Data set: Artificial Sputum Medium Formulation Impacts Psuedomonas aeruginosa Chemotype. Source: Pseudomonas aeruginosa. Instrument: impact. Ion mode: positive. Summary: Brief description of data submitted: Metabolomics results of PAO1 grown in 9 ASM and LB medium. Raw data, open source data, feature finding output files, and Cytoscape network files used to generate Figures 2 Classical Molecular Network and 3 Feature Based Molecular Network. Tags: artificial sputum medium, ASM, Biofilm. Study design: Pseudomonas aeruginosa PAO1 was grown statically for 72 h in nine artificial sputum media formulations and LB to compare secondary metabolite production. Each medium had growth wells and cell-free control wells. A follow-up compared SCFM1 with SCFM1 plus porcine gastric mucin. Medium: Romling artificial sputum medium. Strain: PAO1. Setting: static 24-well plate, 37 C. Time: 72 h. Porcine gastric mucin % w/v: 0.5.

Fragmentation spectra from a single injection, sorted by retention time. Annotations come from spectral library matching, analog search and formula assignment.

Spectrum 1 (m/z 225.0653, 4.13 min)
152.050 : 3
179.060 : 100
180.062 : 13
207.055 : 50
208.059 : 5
Level 2: phenazine-1-carboxylic acid | C13H8N2O2 | [M+H]+ | O=C(O)c1cccc2nc3ccccc3nc12. Belongs to Organoheterocyclic compounds > Diazanaphthalenes.
Peaks: 207.055 = C13H7N2O+ (loss of H2O) | 179.060 = C12H7N2+ (loss of CH2O2)

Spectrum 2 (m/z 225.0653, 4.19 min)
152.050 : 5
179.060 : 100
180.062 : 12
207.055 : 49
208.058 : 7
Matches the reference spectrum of phenazine-1-carboxylic acid. Formula C13H8N2O2, ion [M+H]+, structure O=C(O)c1cccc2nc3ccccc3nc12. Compound class: Organoheterocyclic compounds > Diazanaphthalenes.
Peaks: 207.055 = C13H7N2O+ (loss of H2O) | 179.060 = C12H7N2+ (loss of CH2O2) | 152.050 = C11H6N+ (loss of C2H3NO2)

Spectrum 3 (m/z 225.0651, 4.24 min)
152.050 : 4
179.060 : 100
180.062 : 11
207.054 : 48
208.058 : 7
Putatively phenazine-1-carboxylic acid (C13H8N2O2, [M+H]+): O=C(O)c1cccc2nc3ccccc3nc12. Class: Diazanaphthalenes.
Peaks: 207.054 = C13H7N2O+ (loss of H2O) | 179.060 = C12H7N2+ (loss of CH2O2) | 152.050 = C11H6N+ (loss of C2H3NO2)

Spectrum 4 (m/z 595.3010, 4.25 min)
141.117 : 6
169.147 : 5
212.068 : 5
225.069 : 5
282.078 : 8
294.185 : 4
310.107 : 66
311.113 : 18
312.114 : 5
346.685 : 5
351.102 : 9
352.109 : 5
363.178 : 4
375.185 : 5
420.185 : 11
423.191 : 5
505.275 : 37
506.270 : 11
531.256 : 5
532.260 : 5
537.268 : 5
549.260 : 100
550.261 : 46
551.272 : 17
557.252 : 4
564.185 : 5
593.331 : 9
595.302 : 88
Not annotated.

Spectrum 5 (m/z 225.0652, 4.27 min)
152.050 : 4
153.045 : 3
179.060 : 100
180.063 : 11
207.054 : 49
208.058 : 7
Neutral formula C13H8N2O2 ([M+H]+); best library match phenazine-1-carboxylic acid, SMILES O=C(O)c1cccc2nc3ccccc3nc12. Belongs to Organoheterocyclic compounds > Diazanaphthalenes.
Peaks: 207.054 = C13H7N2O+ (loss of H2O) | 179.060 = C12H7N2+ (loss of CH2O2) | 152.050 = C11H6N+ (loss of C2H3NO2)

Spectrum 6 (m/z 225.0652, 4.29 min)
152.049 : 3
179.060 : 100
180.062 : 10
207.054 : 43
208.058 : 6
Neutral formula C13H8N2O2 ([M+H]+); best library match phenazine-1-carboxylic acid, SMILES c12ccccc1nc1cccc(C(=O)O)c1n2. (Organoheterocyclic compounds > Diazanaphthalenes).
Peaks: 207.054 = C13H7N2O+ (loss of H2O) | 179.060 = C12H7N2+ (loss of CH2O2) | 152.049 = C11H6N+ (loss of C2H3NO2)

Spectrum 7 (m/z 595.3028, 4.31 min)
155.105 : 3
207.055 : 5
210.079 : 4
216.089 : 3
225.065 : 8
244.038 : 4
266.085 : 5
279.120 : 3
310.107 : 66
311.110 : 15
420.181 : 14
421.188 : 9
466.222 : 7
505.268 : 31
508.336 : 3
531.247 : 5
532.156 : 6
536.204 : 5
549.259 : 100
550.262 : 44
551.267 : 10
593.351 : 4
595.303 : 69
Formula only (level 4): C32H35FN10O, [M+H]+.
Peaks: 595.303 = C32H36FN10O+ precursor | 549.259 = C30H30FN10+ (loss of C2H6O) | 420.181 = C26H22N5O+ | 310.107 = C19H12N5+ | 207.055 = C13H7N2O+

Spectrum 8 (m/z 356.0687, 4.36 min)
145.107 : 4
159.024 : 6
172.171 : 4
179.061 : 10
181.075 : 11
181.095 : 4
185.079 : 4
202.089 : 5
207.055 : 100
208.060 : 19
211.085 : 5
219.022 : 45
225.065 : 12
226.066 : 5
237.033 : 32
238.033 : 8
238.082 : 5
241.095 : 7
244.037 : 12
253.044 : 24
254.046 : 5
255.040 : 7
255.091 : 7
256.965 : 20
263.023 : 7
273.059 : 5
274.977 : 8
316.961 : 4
Unassigned.

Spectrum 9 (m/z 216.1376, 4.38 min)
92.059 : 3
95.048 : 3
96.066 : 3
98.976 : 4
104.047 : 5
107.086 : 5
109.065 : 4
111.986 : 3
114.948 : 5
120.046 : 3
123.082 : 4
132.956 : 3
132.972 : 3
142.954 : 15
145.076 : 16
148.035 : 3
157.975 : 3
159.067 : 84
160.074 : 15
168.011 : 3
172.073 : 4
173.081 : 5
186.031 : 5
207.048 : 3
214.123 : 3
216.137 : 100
C14H18NO+; most likely C14H17NO as [M+H]+. No structure assigned. Estimated probability 0.98.
Peaks: 216.137 = C14H18NO+ precursor | 159.067 = C10H9NO+• | 109.065 = C7H9O+ | 107.086 = C8H11+
Possible structures for C14H17NO [M+H]+ (probability): Pseudane V, CCCCCc1cc(=O)c2ccccc2[nH]1: 47% | 2-isopentylquinoline-4-one, CC(C)CCc1cc(=O)c2ccccc2[nH]1: 8% | not listed: 45%

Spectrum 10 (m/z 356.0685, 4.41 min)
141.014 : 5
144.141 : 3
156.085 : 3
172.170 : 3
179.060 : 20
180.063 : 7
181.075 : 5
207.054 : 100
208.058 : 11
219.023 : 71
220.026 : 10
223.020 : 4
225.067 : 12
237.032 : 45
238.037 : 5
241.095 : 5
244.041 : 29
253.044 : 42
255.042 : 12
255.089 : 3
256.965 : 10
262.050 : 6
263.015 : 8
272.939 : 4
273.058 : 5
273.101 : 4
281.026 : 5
No annotation.

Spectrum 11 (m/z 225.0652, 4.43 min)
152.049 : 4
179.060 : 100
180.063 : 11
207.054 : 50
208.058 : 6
C13H8N2O2, seen as [M+H]+. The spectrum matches phenazine-1-carboxylic acid, O=C(O)c1cccc2nc3ccccc3nc12 (MSI level 2). Compound class: Organoheterocyclic compounds / Diazanaphthalenes.
Peaks: 207.054 = C13H7N2O+ (loss of H2O) | 179.060 = C12H7N2+ (loss of CH2O2) | 152.049 = C11H6N+ (loss of C2H3NO2)

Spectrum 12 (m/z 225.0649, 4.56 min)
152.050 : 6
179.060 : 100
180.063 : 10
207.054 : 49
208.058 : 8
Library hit: phenazine-1-carboxylic acid; C13H8N2O2; [M+H]+; O=C(O)c1cccc2nc3ccccc3nc12. Belongs to Organoheterocyclic compounds > Diazanaphthalenes.
Peaks: 207.054 = C13H7N2O+ (loss of H2O) | 179.060 = C12H7N2+ (loss of CH2O2)

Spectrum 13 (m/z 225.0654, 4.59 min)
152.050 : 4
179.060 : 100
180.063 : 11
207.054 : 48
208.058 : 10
phenazine-1-carboxylic acid, C13H8N2O2, [M+H]+, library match (level 2). SMILES c12cccc(C(=O)O)c1nc1ccccc1n2. (Organoheterocyclic compounds / Diazanaphthalenes).
Peaks: 207.054 = C13H7N2O+ (loss of H2O) | 179.060 = C12H7N2+ (loss of CH2O2) | 152.050 = C11H6N+ (loss of C2H3NO2)

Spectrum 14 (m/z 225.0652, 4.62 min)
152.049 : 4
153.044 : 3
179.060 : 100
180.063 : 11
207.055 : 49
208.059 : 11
Level 2: phenazine-1-carboxylic acid | C13H8N2O2 | [M+H]+ | O=C(O)c1cccc2nc3ccccc3nc12. (Organoheterocyclic compounds > Diazanaphthalenes).
Peaks: 207.055 = C13H7N2O+ (loss of H2O) | 179.060 = C12H7N2+ (loss of CH2O2) | 152.049 = C11H6N+ (loss of C2H3NO2)

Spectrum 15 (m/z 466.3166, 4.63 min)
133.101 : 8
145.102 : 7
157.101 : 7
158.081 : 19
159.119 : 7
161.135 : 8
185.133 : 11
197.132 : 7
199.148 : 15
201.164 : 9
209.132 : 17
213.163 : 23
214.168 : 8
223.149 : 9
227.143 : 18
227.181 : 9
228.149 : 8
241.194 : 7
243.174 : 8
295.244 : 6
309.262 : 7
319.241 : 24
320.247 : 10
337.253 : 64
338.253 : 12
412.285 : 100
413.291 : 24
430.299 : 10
Level 3: C26H43NO6 | [M+H]+ | glycocholic acid or isomer | CC(CCC(=O)NCC(=O)O)C1CCC2C3C(O)CC4CC(O)CCC4(C)C3CC(O)C12C Ambiguous: glycohyocholic acid (CC(CCC(=O)NCC(=O)O)C1CCC2C3C(O)C(O)C4CC(O)CCC4(C)C3CCC12C) fits too. (Lipids and lipid-like molecules / Steroids and steroid derivatives).
Peaks: 412.285 = C26H38NO3+ (loss of 3 H2O) | 338.253 = C16H36NO6+ | 337.253 = C24H33O+ | 319.241 = C24H31+ | 241.194 = C18H25+ | 227.143 = C16H19O+ | 223.149 = C17H19+ | 213.163 = C16H21+ | 209.132 = C16H17+ | 201.164 = C15H21+ | 199.148 = C15H19+ | 197.132 = C15H17+ | 185.133 = C14H17+ | 158.081 = C7H12NO3+ | 157.101 = C12H13+ | 145.102 = C11H13+ | 133.101 = C10H13+

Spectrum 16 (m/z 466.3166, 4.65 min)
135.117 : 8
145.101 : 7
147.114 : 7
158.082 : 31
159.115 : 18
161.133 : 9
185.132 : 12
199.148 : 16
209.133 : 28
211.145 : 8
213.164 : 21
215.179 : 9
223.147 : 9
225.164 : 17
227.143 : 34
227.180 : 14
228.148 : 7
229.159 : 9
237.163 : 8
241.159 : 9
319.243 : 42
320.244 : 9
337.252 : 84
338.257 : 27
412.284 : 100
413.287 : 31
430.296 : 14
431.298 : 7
Formula C26H43NO6, ion [M+H]+. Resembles glycocholic acid (C1(C(C)CCC(=O)NCC(=O)O)CCC2C3C(O)CC4CC(O)CCC4(C)C3CC(O)C12C) but not peak for peak; possibly an isomer. Could also be glycohyocholic acid (CC(CCC(=O)NCC(=O)O)C1CCC2C3C(O)C(O)C4CC(O)CCC4(C)C3CCC12C). (Lipids and lipid-like molecules > Steroids and steroid derivatives).
Peaks: 412.284 = C26H38NO3+ (loss of 3 H2O) | 337.252 = C24H33O+ | 319.243 = C24H31+ | 237.163 = C18H21+ | 229.159 = C16H21O+ | 227.180 = C17H23+ | 227.143 = C16H19O+ | 225.164 = C17H21+ | 223.147 = C17H19+ | 213.164 = C16H21+ | 209.133 = C16H17+ | 199.148 = C15H19+ | 185.132 = C14H17+ | 158.082 = C7H12NO3+ | 145.101 = C11H13+ | 135.117 = C10H15+

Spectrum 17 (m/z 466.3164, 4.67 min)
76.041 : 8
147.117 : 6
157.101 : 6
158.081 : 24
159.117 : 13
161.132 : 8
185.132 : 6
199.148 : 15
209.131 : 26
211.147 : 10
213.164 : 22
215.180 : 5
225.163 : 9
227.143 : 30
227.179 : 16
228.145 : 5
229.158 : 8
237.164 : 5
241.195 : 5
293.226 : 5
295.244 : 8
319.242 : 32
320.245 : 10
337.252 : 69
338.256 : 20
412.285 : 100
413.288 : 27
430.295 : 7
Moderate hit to glycocholic acid, CC(CCC(=O)NCC(=O)O)C1CCC2C3C(O)CC4CC(O)CCC4(C)C3CC(O)C12C; C26H43NO6 as [M+H]+. The formula is firmer than the structure. Alternative with the same formula: glycohyocholic acid (CC(CCC(=O)NCC(=O)O)C1CCC2C3C(O)C(O)C4CC(O)CCC4(C)C3CCC12C). (Steroids and steroid derivatives).
Peaks: 430.295 = C26H40NO4+ (loss of 2 H2O) | 412.285 = C26H38NO3+ (loss of 3 H2O) | 337.252 = C24H33O+ | 319.242 = C24H31+ | 241.195 = C18H25+ | 237.164 = C18H21+ | 229.158 = C16H21O+ | 227.179 = C17H23+ | 227.143 = C16H19O+ | 225.163 = C17H21+ | 215.180 = C16H23+ | 213.164 = C16H21+ | 211.147 = C16H19+ | 209.131 = C16H17+ | 199.148 = C15H19+ | 185.132 = C14H17+ | 161.132 = C12H17+ | 159.117 = C12H15+ | 158.081 = C7H12NO3+ | 157.101 = C12H13+ | 147.117 = C11H15+

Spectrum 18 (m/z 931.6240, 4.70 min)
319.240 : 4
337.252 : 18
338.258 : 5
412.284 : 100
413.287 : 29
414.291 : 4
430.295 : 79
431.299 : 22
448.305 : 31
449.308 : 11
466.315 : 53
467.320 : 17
Ion formula C52H87N2O12+; adduct and structure open. Class: Steroids and steroid derivatives. Estimated probability 1.00.
Peaks: 466.315 = C26H44NO6+ | 448.305 = C26H42NO5+ | 430.295 = C26H40NO4+ | 412.284 = C26H38NO3+ | 337.252 = C24H33O+

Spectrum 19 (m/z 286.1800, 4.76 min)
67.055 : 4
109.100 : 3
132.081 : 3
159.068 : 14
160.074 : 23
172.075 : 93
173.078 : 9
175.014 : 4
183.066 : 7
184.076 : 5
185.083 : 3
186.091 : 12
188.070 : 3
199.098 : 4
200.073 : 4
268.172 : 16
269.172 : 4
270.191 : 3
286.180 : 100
C18H24NO2+; most likely C18H23NO2 as [M+H]+. No structure assigned. Class: Quinolines and derivatives. Estimated probability 0.92.
Peaks: 286.180 = C18H24NO2+ precursor | 186.091 = C12H12NO+ | 184.076 = C12H10NO+ | 172.075 = C11H10NO+ | 159.068 = C10H9NO+•

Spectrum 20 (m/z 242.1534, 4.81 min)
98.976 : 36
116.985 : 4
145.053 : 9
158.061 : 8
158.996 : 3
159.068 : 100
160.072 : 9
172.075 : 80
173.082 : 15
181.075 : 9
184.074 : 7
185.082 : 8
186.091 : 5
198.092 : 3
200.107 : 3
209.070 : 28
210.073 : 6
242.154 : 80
Ion formula C16H20NO+; adduct and structure open. Class: Quinolines and derivatives. Estimated probability 0.97.
Peaks: 242.154 = C16H20NO+ precursor | 186.091 = C12H12NO+ (loss of C4H8) | 172.075 = C11H10NO+ (loss of C5H10) | 159.068 = C10H9NO+• | 158.061 = C10H8NO+ (loss of C6H12)

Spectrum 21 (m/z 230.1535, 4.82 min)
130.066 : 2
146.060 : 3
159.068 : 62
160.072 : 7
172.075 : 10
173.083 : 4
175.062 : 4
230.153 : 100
C15H20NO+; most likely C15H19NO as [M+H]+. No structure assigned. Class: Quinolines and derivatives. Estimated probability 0.98.
Peaks: 230.153 = C15H20NO+ precursor | 172.075 = C11H10NO+ (loss of C4H10) | 159.068 = C10H9NO+• | 146.060 = C9H8NO+ (loss of C6H12)
Possible structures for C15H19NO [M+H]+ (probability): 2-hexyl-1H-quinolin-4-one, CCCCCCc1cc(=O)c2ccccc2[nH]1 (in silico): 19% | 2-(2,3-dimethylbutyl)quinoline-4-one, CC(C)C(C)Cc1cc(=O)c2ccccc2[nH]1: 7% | not listed: 74%

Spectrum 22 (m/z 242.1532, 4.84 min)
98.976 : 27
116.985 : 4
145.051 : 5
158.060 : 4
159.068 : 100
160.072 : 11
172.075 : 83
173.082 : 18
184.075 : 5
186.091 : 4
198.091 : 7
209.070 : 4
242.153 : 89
Ion formula C16H20NO+; adduct and structure open. Class: Quinolines and derivatives. Estimated probability 1.00.
Peaks: 242.153 = C16H20NO+ precursor | 198.091 = C13H12NO+ (loss of C3H8) | 186.091 = C12H12NO+ (loss of C4H8) | 184.075 = C12H10NO+ (loss of C4H10) | 172.075 = C11H10NO+ (loss of C5H10) | 159.068 = C10H9NO+• | 158.060 = C10H8NO+ (loss of C6H12)
